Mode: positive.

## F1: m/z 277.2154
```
95.0480; 13 C6H7O+
95.0860; 100 C7H11+
96.0915; 11
105.0706; 27
107.0854; 96 C8H11+
109.0635; 10 C7H9O+
109.0999; 38 C8H13+
117.0677; 16
119.0853; 24 C9H11+
121.1013; 40 C9H13+
123.0801; 12 C8H11O+
123.1149; 15
129.0692; 10 C10H9+
131.0865; 31
133.1022; 29
135.0801; 11 C9H11O+
135.1160; 37 C10H15+
136.1215; 10
137.0926; 13
145.1017; 19
147.1160; 33 C11H15+
149.1323; 46 C11H17+
151.1141; 15
151.1461; 9
157.1001; 11
159.1163; 17 C12H15+
161.1342; 17
163.1133; 13
171.1168; 10
173.1346; 11
174.1322; 8
175.1499; 15
185.1341; 10
195.1356; 9
260.2164; 9
277.2173; 32 C18H29O2+ precursor
```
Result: Composition C18H29O2+; not identified further. (p = 1.00). Retention time: 6.2 min.

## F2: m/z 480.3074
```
95.0856; 11 C7H11+
100.0756; 8 C5H10NO+
107.0827; 6
111.0786; 6
121.0978; 6
125.0025; 7
129.0658; 5
135.1245; 9
136.0809; 11
139.1045; 8
148.0819; 8
149.1445; 9
163.1545; 7
165.0901; 7 C10H13O2+
171.1147; 7
173.0181; 6
173.1009; 12
175.1494; 7
184.0745; 11 C12H10NO+
195.1834; 6
198.0478; 7
206.1549; 9
211.1427; 6
216.0687; 7
257.1546; 7
265.2490; 19
274.1478; 6
276.2409; 5
287.2043; 6
308.2913; 13
309.1578; 7
324.2178; 6
339.2868; 100 C21H39O3+
340.2928; 26
341.2965; 8
463.2991; 8
```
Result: Composition C23H47NO7P+; not identified further. Likely class: Glycerophospholipids. (p = 0.99). Retention time: 6.1 min.

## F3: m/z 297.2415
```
95.0860; 100 C7H11+
96.0869; 12
97.0641; 11 C6H9O+
97.1017; 13 C7H13+
105.0670; 11
107.0853; 36 C8H11+
109.0629; 11
109.1007; 57 C8H13+
111.0815; 31
117.0674; 7
119.0847; 20 C9H11+
121.0992; 42
123.1152; 10
131.0865; 8
133.1025; 9
135.0766; 9
135.1151; 36
137.0930; 11
139.1124; 10
145.0999; 17 C11H13+
147.1172; 47 C11H15+
149.1319; 25 C11H17+
150.1306; 8
151.1044; 9
155.1039; 43
159.1182; 10
163.1097; 19
165.1266; 14 C11H17O+
173.1293; 13
177.1271; 8
181.1599; 14
183.1376; 43 C11H19O2+
233.2252; 7 C17H29+ (CH2O2 + H2O lost)
251.2331; 10
261.2229; 15
279.2327; 9
```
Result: Composition C18H33O3+; not identified further. (p = 1.00). Retention time: 6.5 min.

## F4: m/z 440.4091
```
102.0923; 11
123.1162; 5 C9H15+
283.2617; 61 C18H35O2+
284.2643; 11
300.2893; 12 C18H38NO2+
340.3203; 100 C21H42NO2+
341.3225; 24
440.4088; 26 C27H54NO3+ precursor
```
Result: Ion C27H54NO3+, likely [M+H]+ of C27H53NO3; structure open. (p = 0.91). Retention time: 6.7 min.
Structure candidates for C27H53NO3 [M+H]+, most likely first: CCCCCCCCCCCCCCCC(=O)OCCN1C(C)(C)CC(O)CC1(C)C (in silico): 20%; other: 80%

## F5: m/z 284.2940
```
95.0843; 1 C7H11+
98.0962; 4 C6H12N+
112.1102; 2
126.1302; 1
154.1612; 1
182.1922; 1
196.2072; 1
210.2183; 1
224.2368; 1 C15H30N+ (C3H8O lost)
238.2508; 1 C16H32N+ (C2H6O lost)
266.2845; 20 C18H36N+ (H2O lost)
267.2881; 5
284.2949; 100 C18H38NO+ precursor
```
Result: Ion C18H38NO+, likely [M+H]+ of C18H37NO; structure open. (p = 0.95). Retention time: 8.4 min.
Structure candidates for C18H37NO [M+H]+, most likely first: N-octadecylidenehydroxylamine, CCCCCCCCCCCCCCCCCC=NO: 32%; N-octadecan-2-ylidenehydroxylamine, CCCCCCCCCCCCCCCCC(C)=NO: 13%; other: 55%

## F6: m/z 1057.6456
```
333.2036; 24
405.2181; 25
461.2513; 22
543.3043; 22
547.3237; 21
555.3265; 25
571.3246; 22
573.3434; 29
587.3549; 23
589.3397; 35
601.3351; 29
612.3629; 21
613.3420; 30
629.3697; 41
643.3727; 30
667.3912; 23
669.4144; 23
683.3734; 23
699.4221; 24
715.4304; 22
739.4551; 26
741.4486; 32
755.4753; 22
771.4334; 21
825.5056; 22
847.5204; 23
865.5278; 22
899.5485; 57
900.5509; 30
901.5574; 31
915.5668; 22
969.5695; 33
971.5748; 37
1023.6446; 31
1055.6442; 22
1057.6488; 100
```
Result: No annotation. Retention time: 7.8 min.

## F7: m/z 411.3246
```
105.0698; 9 C8H9+
109.1002; 14 C8H13+
119.0849; 13 C9H11+
121.1023; 10
131.0876; 10
133.1002; 9 C10H13+
135.1210; 9
143.0899; 9
145.0971; 12
147.1163; 7 C11H15+
149.0980; 8
149.1342; 9
157.1007; 15 C12H13+
160.1254; 7
163.1471; 8 C12H19+
171.1152; 8
173.0961; 100 C12H13O+
173.1314; 9 C13H17+
174.1008; 9
175.1090; 33
187.1485; 7
189.1264; 9 C13H17O+
191.1064; 85 C12H15O2+
192.1083; 7
199.1530; 7
211.1509; 8
213.1291; 12
213.1569; 7
225.1634; 11 C17H21+
227.1452; 13
229.1592; 9 C16H21O+
241.1561; 10
253.1908; 9
259.2356; 7
393.3151; 21 C28H41O+ (H2O lost)
394.3180; 11
```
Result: Composition C28H43O2+; not identified further. Likely class: Steroids and steroid derivatives. (p = 1.00). Retention time: 7.5 min.
Structure candidates, most likely first: Ergosterol peroxide, CC(C)C(C)C=CC(C)C1CCC2C1(C)CCC1C23C=CC2(CC(O)CCC12C)OO3 as [M+H-H2O]+: 30%; (6alpha,22E)-6-Hydroxy-4,7,22-ergostatrien-3-one, CC(C)C(C)C=CC(C)C1CCC2C3=CC(O)C4=CC(=O)CCC4(C)C3CCC21C as [M+H]+: 6%; CC(C)C(C)C=CC(C)C1CCC2C3=C(CCC21C)C1(C)CCC(O)CC1=CC3=O as [M+H]+: 4%; other: 60%

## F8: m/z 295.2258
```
95.0860; 13 C7H11+
105.0662; 25
107.0499; 17
107.0875; 45
108.0496; 14
109.1010; 44 C8H13+
117.0692; 26 C9H9+
119.0855; 13 C9H11+
121.0994; 16
125.0956; 18 C8H13O+
129.0624; 11
133.0999; 18 C10H13+
135.1167; 25 C10H15+
137.0945; 15
141.1284; 10
145.0478; 17
145.1022; 34
146.1080; 20 C11H14+•
147.1133; 18
149.0966; 11
151.1111; 100 C10H15O+
161.1336; 22
163.1114; 61 C11H15O+
165.1214; 21
175.1467; 14 C13H19+
179.1443; 26
199.1442; 13
202.1052; 11
205.1567; 14
221.1550; 15
231.2101; 13 C17H27+ (CH2O2 + H2O lost)
259.2045; 11 C18H27O+ (2 H2O lost)
261.1296; 10
269.1074; 10
277.2154; 77 C18H29O2+ (H2O lost)
278.2160; 18
```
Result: Composition C18H31O3+; not identified further. (p = 1.00). Retention time: 5.1 min.

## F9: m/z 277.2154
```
95.0862; 26
105.0699; 100 C8H9+
106.0765; 14 C8H10+•
107.0489; 15 C7H7O+
107.0845; 70 C8H11+
108.0534; 9
108.0905; 11
109.1011; 13 C8H13+
117.0684; 26
119.0855; 61 C9H11+
120.0905; 16
121.1000; 31 C9H13+
128.0624; 10
129.0689; 30 C10H9+
131.0844; 28 C10H11+
133.0996; 46
135.0808; 10 C9H11O+
135.1162; 40 C10H15+
143.0854; 14 C11H11+
145.1015; 51 C11H13+
147.0793; 11 C10H11O+
147.1162; 61 C11H15+
149.1295; 14
157.1034; 10
161.0982; 12
161.1317; 33 C12H17+
171.1182; 16
172.1216; 11
173.1290; 10
175.1483; 35 C13H19+
177.1254; 16
185.1349; 14
189.1254; 17
207.1373; 14 C13H19O2+ (C5H10 lost)
217.1898; 10
277.2148; 31 C18H29O2+ precursor
```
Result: Composition C18H29O2+; not identified further. (p = 1.00). Retention time: 5.3 min.

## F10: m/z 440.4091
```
95.0882; 7
102.0921; 24
123.1187; 7
133.1007; 8 C10H13+
140.0739; 4
145.0993; 8
147.1182; 6
157.1002; 9 C12H13+
159.0777; 4
159.1158; 10 C12H15+
161.0949; 5 C11H13O+
161.1357; 7
171.0798; 4
173.0945; 5
185.0957; 6
185.1342; 7
202.1116; 5
205.1556; 4
207.1144; 4
215.1424; 5
237.1551; 5
247.1507; 4
283.2609; 87 C18H35O2+
284.2650; 27
300.2886; 15 C18H38NO2+
301.2949; 6
326.3019; 4
340.3195; 100 C21H42NO2+
341.3236; 28
440.4069; 37 C27H54NO3+ precursor
```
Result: Ion C27H54NO3+, likely [M+H]+ of C27H53NO3; structure open. Likely class: Fatty Acyls. (p = 0.92). Retention time: 6.7 min.
Structure candidates for C27H53NO3 [M+H]+, most likely first: CCCCCCCCCCCCCCCC(=O)OCCN1C(C)(C)CC(O)CC1(C)C (in silico): 21%; other: 79%

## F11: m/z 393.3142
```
155.0854; 7 C12H11+
157.1006; 41 C12H13+
169.0991; 7
175.1109; 9 C12H15O+
181.0998; 9 C14H13+
182.1062; 7
183.1164; 11 C14H15+
185.1316; 5 C14H17+
193.0991; 8
194.1074; 7
195.1160; 38 C15H15+
196.1211; 9
197.1316; 16 C15H17+
207.1161; 21 C16H15+
208.1238; 17 C16H16+•
209.1310; 45 C16H17+
210.1359; 11
211.1477; 21 C16H19+
221.1321; 20 C17H17+
222.1377; 14
223.1469; 37 C17H19+
224.1517; 7
234.1408; 22
235.1479; 56 C18H19+
236.1524; 15
237.1611; 7
249.1629; 100 C19H21+
250.1700; 76 C19H22+•
251.1780; 57 C19H23+
252.1812; 8
261.1641; 5
263.1778; 6 C20H23+
267.1740; 9 C19H23O+
291.2106; 6 C22H27+
375.3040; 66 C28H39+ (H2O lost)
376.3078; 16
```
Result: Ion formula probably C28H41O+. (p = 0.86). Retention time: 8.0 min.

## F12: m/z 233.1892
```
107.0494; 100 C7H7O+
108.0519; 13
121.0642; 5 C8H9O+
135.0805; 39 C9H11O+ (C7H14 lost)
136.0849; 4
163.1125; 29
164.1181; 5
```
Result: Composition C16H25O+; not identified further. (p = 1.00). Retention time: 6.4 min.

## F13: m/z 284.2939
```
97.1017; 1 C7H13+
98.0968; 2 C6H12N+
109.0655; 1
111.1028; 1
113.1178; 1
126.1301; 1
140.1404; 1
154.1681; 1
168.1750; 2 C11H22N+
180.1362; 1
182.1904; 1 C12H24N+
198.2237; 1
210.2218; 1 C14H28N+ (C4H10O lost)
214.2127; 1
224.2404; 2
225.1044; 1
228.2355; 1
238.2539; 1
239.2620; 1
252.2784; 1
266.2836; 14 C18H36N+ (H2O lost)
267.2866; 2
282.2775; 1
284.2943; 100 C18H38NO+ precursor
```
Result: Ion C18H38NO+, likely [M+H]+ of C18H37NO; structure open. (p = 0.92). Retention time: 8.5 min.
Structure candidates for C18H37NO [M+H]+, most likely first: N-octadecylidenehydroxylamine, CCCCCCCCCCCCCCCCCC=NO: 32%; N-octadecan-2-ylidenehydroxylamine, CCCCCCCCCCCCCCCCC(C)=NO: 13%; other: 55%

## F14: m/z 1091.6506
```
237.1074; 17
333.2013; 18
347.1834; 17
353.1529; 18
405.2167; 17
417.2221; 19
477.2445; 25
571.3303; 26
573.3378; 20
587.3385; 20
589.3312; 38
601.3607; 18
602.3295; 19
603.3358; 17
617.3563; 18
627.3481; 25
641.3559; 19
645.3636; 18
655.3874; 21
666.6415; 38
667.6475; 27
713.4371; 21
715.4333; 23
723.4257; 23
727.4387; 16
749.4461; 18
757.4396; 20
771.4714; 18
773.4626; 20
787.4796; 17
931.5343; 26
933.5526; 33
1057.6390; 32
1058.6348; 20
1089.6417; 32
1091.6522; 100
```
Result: Not annotated. Retention time: 7.5 min.

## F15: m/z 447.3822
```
107.0865; 15
109.1010; 16 C8H13+
123.1148; 12
131.0848; 14 C10H11+
133.1003; 22 C10H13+
135.1155; 21 C10H15+
143.0853; 15 C11H11+
145.1016; 44 C11H13+
147.1158; 37 C11H15+
149.1312; 15 C11H17+
157.1005; 58 C12H13+
159.1171; 82 C12H15+
161.1311; 24 C12H17+
163.1094; 21
171.1158; 27 C13H15+
173.1331; 35
175.1122; 31
175.1492; 14
185.1313; 29 C14H17+
187.1458; 24
189.1275; 17
197.1323; 25 C15H17+
199.1483; 20 C15H19+
201.1646; 13
211.1477; 22 C16H19+
213.1652; 16
225.1657; 12
239.1810; 19
247.2442; 12
253.1953; 20
299.2722; 15 C22H35+
383.3681; 18
393.3521; 100 C29H45+ (3 H2O lost)
394.3550; 22
411.3617; 50 C29H47O+ (2 H2O lost)
412.3624; 14
```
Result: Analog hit: 5beta-Cholestane-3alpha,7alpha,12alpha,26-tetrol | CC(CO)CCCC(C)C1CCC2C3C(O)CC4CC(O)CCC4(C)C3CC(O)C12C | [M+H-H2O]+ | delta +28.0313 | +C2H4. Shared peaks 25, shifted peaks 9. That gives C29H51O3+. The formula is firmer than the structure. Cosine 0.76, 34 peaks. Retention time: 8.7 min.

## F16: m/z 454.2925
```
155.0086; 4
282.2781; 23 C18H36NO+
313.2722; 100 C19H37O3+
314.2769; 20
```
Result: LPE 16:0, C21H44NO7P, [M+H]+; lysophosphatidylethanolamine by its class-specific fragments. Retention time: 6.0 min.

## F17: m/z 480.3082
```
155.0088; 7
257.1037; 4
265.2477; 4
308.2930; 26 C20H38NO+
309.2920; 5
339.2889; 100 C21H39O3+
340.2930; 25
465.2929; 7
```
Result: Fragments are those of a lysophosphatidylethanolamine. Mass fits LPE 18:1, C23H46NO7P, as [M+H]+. Retention time: 6.1 min.

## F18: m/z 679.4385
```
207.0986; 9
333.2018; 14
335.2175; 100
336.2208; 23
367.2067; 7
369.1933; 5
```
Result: Unknown. Retention time: 5.3 min.

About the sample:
Source: Trachymyrmex septentrionalis fungus garden with fungus
MS platform: maXis
Method: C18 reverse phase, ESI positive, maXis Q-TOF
Extract: dichloromethane-methanol 2:1
Material: fungus garden
Strain: JKS1884
Study: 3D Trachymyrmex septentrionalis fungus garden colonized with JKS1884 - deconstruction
